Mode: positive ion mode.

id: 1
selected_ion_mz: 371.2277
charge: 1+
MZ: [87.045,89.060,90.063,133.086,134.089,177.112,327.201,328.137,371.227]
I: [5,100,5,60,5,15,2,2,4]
annotation: ["C4H7O2+","C4H9O2+ (*CCOCCO)",null,"C6H13O3+ (*CCOCCOCCO)",null,"C8H17O4+ (*CCOCCOCCOCCO)",null,null,"C16H35O9+ precursor"]
Result: C16H34O9, seen as [M+H]+; assigned to Octaethylene glycol, OCCOCCOCCOCCOCCOCCOCCOCCO. Class: Organooxygen compounds. Confidence 0.91. Eluted at 122 s.
Possible structures for C16H34O9 [M+H]+ (probability): Octaethylene glycol, OCCOCCOCCOCCOCCOCCOCCOCCO (91%) | other (9%)

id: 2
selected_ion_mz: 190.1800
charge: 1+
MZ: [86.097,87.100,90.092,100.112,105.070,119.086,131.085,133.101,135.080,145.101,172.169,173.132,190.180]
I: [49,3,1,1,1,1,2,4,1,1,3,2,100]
annotation: ["C5H12N+",null,null,null,null,null,null,null,null,null,"C10H22NO+ (loss of H2O)",null,"C10H24NO2+ precursor"]
Result: Ion C10H24NO2+, likely [M+H]+ of C10H23NO2; structure open. Confidence 0.95. Eluted at 145 s.

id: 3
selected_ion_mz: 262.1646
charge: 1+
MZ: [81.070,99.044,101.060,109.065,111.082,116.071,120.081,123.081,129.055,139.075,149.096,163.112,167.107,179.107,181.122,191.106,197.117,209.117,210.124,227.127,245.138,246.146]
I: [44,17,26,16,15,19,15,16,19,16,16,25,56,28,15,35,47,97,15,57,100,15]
annotation: ["C6H9+","C5H7O2+","C5H9O2+","C7H9O+",null,null,null,null,"C6H9O3+","C8H11O2+",null,"C11H15O+ (loss of CH9NO4)","C10H15O2+ (loss of C2H9NO3)","C11H15O2+ (loss of CH9NO3)","C11H17O2+ (loss of CH7NO3)","C12H15O2+ (loss of H9NO3)","C11H17O3+ (loss of CH7NO2)","C12H17O3+ (loss of 2 H2O + NH3)",null,"C12H19O4+ (loss of H2O + NH3)","C12H21O5+ (loss of NH3)",null]
Result: Composition C12H24NO5+; not identified further. Confidence 1.00. Eluted at 120 s.

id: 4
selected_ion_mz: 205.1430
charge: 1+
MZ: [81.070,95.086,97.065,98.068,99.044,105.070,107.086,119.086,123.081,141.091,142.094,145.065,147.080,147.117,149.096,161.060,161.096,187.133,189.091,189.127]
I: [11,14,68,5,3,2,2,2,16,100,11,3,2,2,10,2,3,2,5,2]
annotation: ["C6H9+","C7H11+","C6H9O+",null,null,null,null,null,null,"C8H13O2+ (loss of C2H8O2)",null,null,null,null,null,null,null,null,null,null]
Result: Ion C10H21O4+, likely [M+H]+ of C10H20O4; structure open. Confidence 0.96. Eluted at 142 s.

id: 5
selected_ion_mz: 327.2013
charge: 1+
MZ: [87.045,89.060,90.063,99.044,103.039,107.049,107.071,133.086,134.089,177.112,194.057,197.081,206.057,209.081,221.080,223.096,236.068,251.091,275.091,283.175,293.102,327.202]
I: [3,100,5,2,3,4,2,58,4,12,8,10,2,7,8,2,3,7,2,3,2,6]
annotation: [null,"C4H9O2+ (*CCOCCO)",null,null,null,"C7H7O+",null,"C6H13O3+ (*CCOCCOCCO)",null,"C8H17O4+ (*CCOCCOCCOCCO)",null,null,null,null,null,null,null,null,null,null,null,"C14H31O8+ precursor"]
Result: C14H30O8, seen as [M+H]+; assigned to heptaethylene glycol, OCCOCCOCCOCCOCCOCCOCCO. Confidence 0.92. Eluted at 111 s.
Possible structures for C14H30O8 [M+H]+ (probability): heptaethylene glycol, OCCOCCOCCOCCOCCOCCOCCO (92%) | other (8%)

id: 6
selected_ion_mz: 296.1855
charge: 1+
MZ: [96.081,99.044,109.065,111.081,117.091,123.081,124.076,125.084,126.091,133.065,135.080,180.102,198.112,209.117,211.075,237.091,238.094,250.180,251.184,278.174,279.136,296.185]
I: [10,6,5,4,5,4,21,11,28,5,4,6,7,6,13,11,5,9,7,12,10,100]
annotation: ["C6H10N+","C5H7O2+","C7H9O+","C7H11O+","C6H13O2+",null,"C7H10NO+",null,"C7H12NO+","C9H9O+",null,"C10H14NO2+","C10H16NO3+ (loss of C6H10O)","C12H17O3+ (loss of C4H9NO)",null,null,null,"C15H24NO2+ (loss of CH2O2)",null,"C16H24NO3+ (loss of H2O)",null,"C16H26NO4+ precursor"]
Result: Composition C16H26NO4+; not identified further. Confidence 0.98. Eluted at 147 s.

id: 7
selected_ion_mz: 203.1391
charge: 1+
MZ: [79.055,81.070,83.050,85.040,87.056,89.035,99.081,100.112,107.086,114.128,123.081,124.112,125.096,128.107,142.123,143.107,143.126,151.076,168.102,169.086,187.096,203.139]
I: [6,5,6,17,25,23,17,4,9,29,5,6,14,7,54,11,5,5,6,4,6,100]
annotation: ["C6H7+","C6H9+","C5H7O+","C3H5N2O+","C3H7N2O+","C2H5N2O2+","C6H11O+","C6H14N+","C8H11+ (loss of CH8N2O3)","C7H16N+ (loss of C2H3NO3)",null,"C8H14N+ (loss of CH5NO3)",null,"C7H14NO+ (loss of C2H5NO2)","C8H16NO+ (loss of CH3NO2)","C8H15O2+ (loss of CH4N2O)",null,null,"C9H14NO2+ (loss of H2O + NH3)",null,null,"C9H19N2O3+ precursor"]
Result: Composition C9H19N2O3+; not identified further. Confidence 0.99. Eluted at 119 s.

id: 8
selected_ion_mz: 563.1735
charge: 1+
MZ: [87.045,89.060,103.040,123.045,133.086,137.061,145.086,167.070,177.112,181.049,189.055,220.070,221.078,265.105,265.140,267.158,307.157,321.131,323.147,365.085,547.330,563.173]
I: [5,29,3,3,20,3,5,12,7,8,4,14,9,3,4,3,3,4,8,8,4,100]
annotation: ["C4H7O2+","C4H9O2+",null,null,"C6H13O3+",null,"C7H13O3+","C9H11O3+","C8H17O4+","C9H9O4+","C11H9O3+","C10H13NaO4+•","C10H14NaO4+","C12H18NaO5+","C13H22NaO4+","C13H24NaO4+",null,"C15H22NaO6+","C15H24NaO6+",null,null,"C25H32NaO13+ precursor"]
Result: Ion C25H32NaO13+, likely [M+Na]+ of C25H32O13; structure open. Class: Tannins. Confidence 0.95. Eluted at 150 s.

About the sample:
Source given for the study: drinking fountain
MS platform: Q Exactive
Preparation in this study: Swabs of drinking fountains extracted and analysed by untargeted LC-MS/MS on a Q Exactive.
Material: drinking fountain swab
Setting: public drinking fountain
Study: Wide MS Course Human Habitat Group 5
Keywords: Metabolomics, Meta-metabolimcs
